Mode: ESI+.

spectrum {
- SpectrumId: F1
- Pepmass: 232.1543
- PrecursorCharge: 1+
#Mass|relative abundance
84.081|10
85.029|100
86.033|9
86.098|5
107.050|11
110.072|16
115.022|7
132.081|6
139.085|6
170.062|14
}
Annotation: The ion is C11H22NO4+. Confidence 1.00. RT 91 s.
Peak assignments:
  m/z 84.081 C5H10N+
  m/z 85.029 C4H5O2+
  m/z 132.081 C9H10N+

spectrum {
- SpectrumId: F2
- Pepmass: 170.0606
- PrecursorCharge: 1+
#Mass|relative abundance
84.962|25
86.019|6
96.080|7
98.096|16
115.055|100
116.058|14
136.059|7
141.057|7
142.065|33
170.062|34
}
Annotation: Likely formula C11H7NO ([M+H]+, ion C11H8NO+). Confidence 0.93. RT 118 s.
Peak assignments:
  m/z 115.055 C9H7+
  m/z 142.065 C10H8N+

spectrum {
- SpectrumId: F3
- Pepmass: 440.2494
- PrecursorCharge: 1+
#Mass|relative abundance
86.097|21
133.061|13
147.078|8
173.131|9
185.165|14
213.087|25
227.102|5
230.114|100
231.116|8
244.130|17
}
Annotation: Likely formula C20H33N5O6 ([M+H]+, ion C20H34N5O6+). Confidence 0.92. RT 132 s.
Peak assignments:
  m/z 86.097 C5H12N+
  m/z 133.061 C4H9N2O3+
  m/z 185.165 C10H21N2O+
  m/z 213.087 C9H13N2O4+
  m/z 227.102 C10H15N2O4+
  m/z 230.114 C9H16N3O4+
Candidates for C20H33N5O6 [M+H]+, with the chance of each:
  CCC(C)C(NC(=O)C1CCCN1)C(=O)N1CCCC1C(=O)NC(CC(N)=O)C(=O)O (in silico), p=0.13
  CC(C)CC(NC(=O)C1CCCN1)C(=O)N1CCCC1C(=O)NC(CC(N)=O)C(=O)O (in silico), p=0.09
  none of these, p=0.78

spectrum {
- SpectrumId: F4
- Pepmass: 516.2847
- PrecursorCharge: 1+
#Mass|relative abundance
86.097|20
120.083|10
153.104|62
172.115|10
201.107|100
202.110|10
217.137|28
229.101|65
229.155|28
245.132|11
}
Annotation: Likely formula C23H41N5O6S ([M+H]+, ion C23H42N5O6S+). Class: Polypeptides. Confidence 0.94. RT 157 s.
Peak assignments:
  m/z 86.097 C5H12N+
  m/z 120.083 C5H14NS+
  m/z 172.115 C9H18NS+
  m/z 201.107 C9H17N2OS+
  m/z 217.137 C10H21N2OS+
  m/z 229.155 C11H21N2O3+

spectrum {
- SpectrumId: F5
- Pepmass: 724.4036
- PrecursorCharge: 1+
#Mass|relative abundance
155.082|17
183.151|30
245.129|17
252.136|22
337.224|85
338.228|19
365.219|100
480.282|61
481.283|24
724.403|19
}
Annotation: Likely formula C37H53N7O8 ([M+H]+, ion C37H54N7O8+). Confidence 0.98. RT 169 s.
Peak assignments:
  m/z 155.082 C7H11N2O2+
  m/z 245.129 C14H17N2O2+
  m/z 337.224 C17H29N4O3+
  m/z 365.219 C18H29N4O4+
  m/z 480.282 C23H38N5O6+
  m/z 724.403 precursor
Candidates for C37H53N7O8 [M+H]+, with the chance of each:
  CCC(C)C(NC(=O)C1CCCN1C(=O)CNC(=O)C1CCCN1C(=O)C(Cc1ccccc1)NC(=O)C1CCCN1)C(=O)N1CCCC1C(=O)O (in silico), p=0.15
  CC(C)CC(NC(=O)C1CCCN1C(=O)CNC(=O)C1CCCN1C(=O)C(Cc1ccccc1)NC(=O)C1CCCN1)C(=O)N1CCCC1C(=O)O (in silico), p=0.03
  none of these, p=0.82

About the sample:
Species: Cutibacterium acnes
MS platform: maXis
Material: bacterial culture
Medium: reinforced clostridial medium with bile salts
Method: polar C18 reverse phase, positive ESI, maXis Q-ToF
Time: 72 h anaerobic incubation
Strain: Propionibacterium acnes HL025PA2
Extract: methanol
Dataset: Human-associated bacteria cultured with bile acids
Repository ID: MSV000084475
